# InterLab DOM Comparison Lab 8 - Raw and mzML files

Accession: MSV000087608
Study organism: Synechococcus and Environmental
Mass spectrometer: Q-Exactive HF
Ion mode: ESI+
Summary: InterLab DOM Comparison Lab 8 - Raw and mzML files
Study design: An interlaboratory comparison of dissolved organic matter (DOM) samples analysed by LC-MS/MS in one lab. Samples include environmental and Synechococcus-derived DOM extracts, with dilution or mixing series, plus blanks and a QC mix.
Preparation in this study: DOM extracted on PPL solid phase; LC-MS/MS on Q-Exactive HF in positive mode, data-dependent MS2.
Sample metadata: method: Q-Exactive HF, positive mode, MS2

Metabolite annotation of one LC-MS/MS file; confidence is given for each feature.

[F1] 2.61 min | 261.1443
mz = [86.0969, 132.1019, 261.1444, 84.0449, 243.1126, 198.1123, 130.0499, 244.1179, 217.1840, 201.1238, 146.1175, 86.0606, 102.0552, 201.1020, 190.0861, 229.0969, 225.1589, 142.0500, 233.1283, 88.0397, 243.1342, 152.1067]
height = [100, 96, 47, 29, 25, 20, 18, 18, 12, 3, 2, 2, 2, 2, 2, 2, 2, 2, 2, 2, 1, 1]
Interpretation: C11H20N2O5, seen as [M+H]+. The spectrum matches gamma-Glutamylleucine, CC(C)CC(NC(=O)CCC(N)C(=O)O)C(=O)O (MSI level 2). Stereochemistry is not determined. Class: Organic acids and derivatives > Carboxylic acids and derivatives.
Assigned peaks: 261.1444 C11H21N2O5+ precursor | 244.1179 C11H18NO5+ | 243.1342 C11H19N2O4+ | 198.1123 C10H16NO3+ | 152.1067 C9H14NO+ | 142.0500 C6H8NO3+ | 132.1019 C6H14NO2+ | 130.0499 C5H8NO3+ | 102.0552 C4H8NO2+ | 86.0969 C5H12N+ | 86.0606 C4H8NO+ | 84.0449 C4H6NO+

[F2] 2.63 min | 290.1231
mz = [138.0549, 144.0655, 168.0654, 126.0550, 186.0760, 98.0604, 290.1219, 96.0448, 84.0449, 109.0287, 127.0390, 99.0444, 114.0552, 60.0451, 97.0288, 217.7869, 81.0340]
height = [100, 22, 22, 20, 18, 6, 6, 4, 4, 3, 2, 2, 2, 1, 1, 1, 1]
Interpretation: Ion formula C12H20NO7+; adduct and structure open. Likely class: Organooxygen compounds.
Assigned peaks: 290.1219 C12H20NO7+ precursor | 186.0760 C8H12NO4+ | 168.0654 C8H10NO3+ | 144.0655 C6H10NO3+ | 138.0549 C7H8NO2+ | 126.0550 C6H8NO2+ | 98.0604 C5H8NO+ | 96.0448 C5H6NO+ | 84.0449 C4H6NO+

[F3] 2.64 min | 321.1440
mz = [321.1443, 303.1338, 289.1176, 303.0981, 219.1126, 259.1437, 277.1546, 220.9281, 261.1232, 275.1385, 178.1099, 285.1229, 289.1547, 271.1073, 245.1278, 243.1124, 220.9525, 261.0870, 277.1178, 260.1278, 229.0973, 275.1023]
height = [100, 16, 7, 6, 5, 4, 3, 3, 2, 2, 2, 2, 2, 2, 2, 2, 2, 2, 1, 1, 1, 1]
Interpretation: Ion formula C16H21N2O5+; adduct and structure open.
Assigned peaks: 321.1443 C16H21N2O5+ precursor | 303.1338 C16H19N2O4+ | 285.1229 C16H17N2O3+ | 277.1546 C15H21N2O3+ | 277.1178 C14H17N2O4+ | 275.1023 C14H15N2O4+ | 271.1073 C15H15N2O3+ | 261.1232 C14H17N2O3+ | 261.0870 C13H13N2O4+ | 260.1278 C15H18NO3+ | 259.1437 C15H19N2O2+ | 243.1124 C14H15N2O2+ | 229.0973 C13H13N2O2+ | 219.1126 C12H15N2O2+ | 178.1099 C10H14N2O+•

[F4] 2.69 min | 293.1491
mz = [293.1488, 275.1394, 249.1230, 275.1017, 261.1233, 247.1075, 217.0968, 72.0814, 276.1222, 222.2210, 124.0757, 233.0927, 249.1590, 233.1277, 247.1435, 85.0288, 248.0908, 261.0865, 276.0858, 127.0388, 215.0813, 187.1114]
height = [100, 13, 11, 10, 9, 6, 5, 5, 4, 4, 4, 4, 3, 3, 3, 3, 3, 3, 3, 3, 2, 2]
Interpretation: Ion formula C15H21N2O4+; adduct and structure open.
Assigned peaks: 293.1488 C15H21N2O4+ precursor | 275.1394 C15H19N2O3+ | 261.1233 C14H17N2O3+ | 249.1230 C13H17N2O3+ | 247.1075 C13H15N2O3+ | 233.0927 C12H13N2O3+ | 217.0968 C12H13N2O2+ | 215.0813 C12H11N2O2+ | 187.1114 C13H15O+ | 127.0388 C6H7O3+ | 124.0757 C7H10NO+ | 85.0288 C4H5O2+ | 72.0814 C4H10N+

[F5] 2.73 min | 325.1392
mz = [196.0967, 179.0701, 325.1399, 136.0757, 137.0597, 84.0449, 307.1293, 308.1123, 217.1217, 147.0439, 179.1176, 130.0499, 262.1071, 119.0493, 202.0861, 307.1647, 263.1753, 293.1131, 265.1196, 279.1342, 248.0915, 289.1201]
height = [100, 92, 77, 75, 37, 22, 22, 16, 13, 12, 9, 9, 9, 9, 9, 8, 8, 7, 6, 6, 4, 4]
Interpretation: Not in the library, but it fragments like Glutamyltyrosine (NC(CCC(=O)NC(Cc1ccc(O)cc1)C(=O)O)C(=O)O) offset by +14.0157 = +CH2. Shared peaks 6, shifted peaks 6. Formula C15H20N2O6, [M+H]+. Most simply one more CH2 (methylated form or homolog), position undetermined. The scaffold is a hypothesis.
Assigned peaks: 325.1399 C15H21N2O6+ precursor | 307.1293 C15H19N2O5+ | 293.1131 C14H17N2O5+ | 262.1071 C14H16NO4+ | 248.0915 C13H14NO4+ | 202.0861 C12H12NO2+ | 196.0967 C10H14NO3+ | 179.0701 C10H11O3+ | 147.0439 C9H7O2+ | 137.0597 C8H9O2+ | 136.0757 C8H10NO+ | 130.0499 C5H8NO3+ | 119.0493 C8H7O+ | 84.0449 C4H6NO+

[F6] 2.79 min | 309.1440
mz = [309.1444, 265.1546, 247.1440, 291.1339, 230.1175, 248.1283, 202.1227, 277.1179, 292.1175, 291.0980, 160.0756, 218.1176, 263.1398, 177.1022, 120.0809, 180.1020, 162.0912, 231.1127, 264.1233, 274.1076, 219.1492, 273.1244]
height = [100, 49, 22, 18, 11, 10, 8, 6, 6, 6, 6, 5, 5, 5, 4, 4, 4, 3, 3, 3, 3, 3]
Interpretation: Ion formula C15H21N2O5+; adduct and structure open.
Assigned peaks: 309.1444 C15H21N2O5+ precursor | 292.1175 C15H18NO5+ | 291.1339 C15H19N2O4+ | 277.1179 C14H17N2O4+ | 274.1076 C15H16NO4+ | 273.1244 C15H17N2O3+ | 265.1546 C14H21N2O3+ | 264.1233 C14H18NO4+ | 263.1398 C14H19N2O3+ | 248.1283 C14H18NO3+ | 247.1440 C14H19N2O2+ | 231.1127 C13H15N2O2+ | 230.1175 C14H16NO2+ | 219.1492 C13H19N2O+ | 218.1176 C13H16NO2+ | 202.1227 C13H16NO+ | 180.1020 C10H14NO2+ | 177.1022 C10H13N2O+ | 162.0912 C10H12NO+ | 160.0756 C10H10NO+ | 120.0809 C8H10N+

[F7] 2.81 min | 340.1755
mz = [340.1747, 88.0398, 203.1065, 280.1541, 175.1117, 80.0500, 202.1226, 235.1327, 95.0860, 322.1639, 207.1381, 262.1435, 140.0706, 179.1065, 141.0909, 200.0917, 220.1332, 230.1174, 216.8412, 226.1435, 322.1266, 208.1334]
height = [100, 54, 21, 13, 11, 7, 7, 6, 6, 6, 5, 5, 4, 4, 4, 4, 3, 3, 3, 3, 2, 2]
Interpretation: Likely formula C17H25NO6 ([M+H]+, ion C17H26NO6+).
Assigned peaks: 340.1747 C17H26NO6+ precursor | 280.1541 C15H22NO4+ | 262.1435 C15H20NO3+ | 235.1327 C14H19O3+ | 230.1174 C14H16NO2+ | 226.1435 C12H20NO3+ | 220.1332 C13H18NO2+ | 207.1381 C13H19O2+ | 203.1065 C13H15O2+ | 202.1226 C13H16NO+ | 200.0917 C9H14NO4+ | 179.1065 C11H15O2+ | 175.1117 C12H15O+ | 141.0909 C8H13O2+ | 140.0706 C7H10NO2+ | 95.0860 C7H11+ | 88.0398 C3H6NO2+ | 80.0500 C5H6N+

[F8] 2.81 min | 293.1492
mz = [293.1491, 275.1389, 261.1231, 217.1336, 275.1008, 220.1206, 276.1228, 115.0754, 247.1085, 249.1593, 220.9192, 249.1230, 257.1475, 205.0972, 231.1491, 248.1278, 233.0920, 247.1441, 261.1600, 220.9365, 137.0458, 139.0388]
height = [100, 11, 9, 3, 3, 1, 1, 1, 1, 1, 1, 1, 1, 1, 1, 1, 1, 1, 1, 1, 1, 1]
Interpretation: Ion formula C15H21N2O4+; adduct and structure open.
Assigned peaks: 293.1491 C15H21N2O4+ precursor | 276.1228 C15H18NO4+ | 275.1389 C15H19N2O3+ | 261.1231 C14H17N2O3+ | 249.1593 C14H21N2O2+ | 249.1230 C13H17N2O3+ | 248.1278 C14H18NO3+ | 247.1441 C14H19N2O2+ | 247.1085 C13H15N2O3+ | 233.0920 C12H13N2O3+ | 231.1491 C14H19N2O+ | 220.1206 C12H16N2O2+• | 217.1336 C13H17N2O+ | 205.0972 C11H13N2O2+ | 139.0388 C7H7O3+ | 115.0754 C6H11O2+

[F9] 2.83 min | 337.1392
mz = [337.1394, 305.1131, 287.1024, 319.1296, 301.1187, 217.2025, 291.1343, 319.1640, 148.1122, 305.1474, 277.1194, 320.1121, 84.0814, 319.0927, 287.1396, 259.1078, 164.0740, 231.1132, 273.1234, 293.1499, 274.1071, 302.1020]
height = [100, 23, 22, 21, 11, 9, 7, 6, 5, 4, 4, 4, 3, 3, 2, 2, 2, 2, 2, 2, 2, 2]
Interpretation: Ion formula probably C16H21N2O6+.
Assigned peaks: 337.1394 C16H21N2O6+ precursor | 319.1296 C16H19N2O5+ | 305.1131 C15H17N2O5+ | 302.1020 C16H16NO5+ | 301.1187 C16H17N2O4+ | 293.1499 C15H21N2O4+ | 291.1343 C15H19N2O4+ | 287.1024 C15H15N2O4+ | 277.1194 C14H17N2O4+ | 274.1071 C15H16NO4+ | 273.1234 C15H17N2O3+ | 259.1078 C14H15N2O3+ | 231.1132 C13H15N2O2+ | 148.1122 C10H14N+ | 84.0814 C5H10N+

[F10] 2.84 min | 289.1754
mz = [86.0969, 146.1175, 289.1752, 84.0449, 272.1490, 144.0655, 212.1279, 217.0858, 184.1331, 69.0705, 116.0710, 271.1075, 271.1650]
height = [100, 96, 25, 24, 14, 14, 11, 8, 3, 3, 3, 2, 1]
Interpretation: Likely formula C13H24N2O5 ([M+H]+, ion C13H25N2O5+). Likely class: Carboxylic acids and derivatives.
Chance of each structure for C13H24N2O5 [M+H]+: COC(=O)C(N)CCC(=O)NC(CC(C)C)C(=O)OC (in silico) (0.13) | something else (0.87)
Assigned peaks: 289.1752 C13H25N2O5+ precursor | 272.1490 C13H22NO5+ | 212.1279 C11H18NO3+ | 146.1175 C7H16NO2+ | 144.0655 C6H10NO3+ | 86.0969 C5H12N+ | 84.0449 C4H6NO+

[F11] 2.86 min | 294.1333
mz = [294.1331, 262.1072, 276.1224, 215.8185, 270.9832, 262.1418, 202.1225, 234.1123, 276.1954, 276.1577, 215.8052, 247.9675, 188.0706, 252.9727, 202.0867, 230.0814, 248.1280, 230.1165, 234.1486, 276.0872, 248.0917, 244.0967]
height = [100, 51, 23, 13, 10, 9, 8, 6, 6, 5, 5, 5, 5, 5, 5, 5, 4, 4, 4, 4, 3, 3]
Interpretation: Ion formula C15H20NO5+; adduct and structure open.
Assigned peaks: 294.1331 C15H20NO5+ precursor | 262.1072 C14H16NO4+ | 248.1280 C14H18NO3+ | 248.0917 C13H14NO4+ | 244.0967 C14H14NO3+ | 234.1123 C13H16NO3+ | 230.0814 C13H12NO3+ | 202.1225 C13H16NO+ | 202.0867 C12H12NO2+ | 188.0706 C11H10NO2+

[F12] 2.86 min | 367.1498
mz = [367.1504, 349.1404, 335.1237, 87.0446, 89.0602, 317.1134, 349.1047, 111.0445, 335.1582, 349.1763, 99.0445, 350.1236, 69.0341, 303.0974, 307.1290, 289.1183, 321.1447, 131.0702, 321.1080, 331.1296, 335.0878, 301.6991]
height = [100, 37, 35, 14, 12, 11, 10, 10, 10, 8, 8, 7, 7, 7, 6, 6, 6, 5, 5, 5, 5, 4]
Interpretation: Likely formula C17H22N2O7 ([M+H]+, ion C17H23N2O7+).
Assigned peaks: 367.1504 C17H23N2O7+ precursor | 350.1236 C17H20NO7+ | 349.1404 C17H21N2O6+ | 335.1237 C16H19N2O6+ | 331.1296 C17H19N2O5+ | 321.1447 C16H21N2O5+ | 321.1080 C15H17N2O6+ | 317.1134 C16H17N2O5+ | 307.1290 C15H19N2O5+ | 303.0974 C15H15N2O5+ | 289.1183 C15H17N2O4+ | 131.0702 C6H11O3+ | 111.0445 C6H7O2+ | 99.0445 C5H7O2+ | 89.0602 C4H9O2+ | 87.0446 C4H7O2+ | 69.0341 C4H5O+
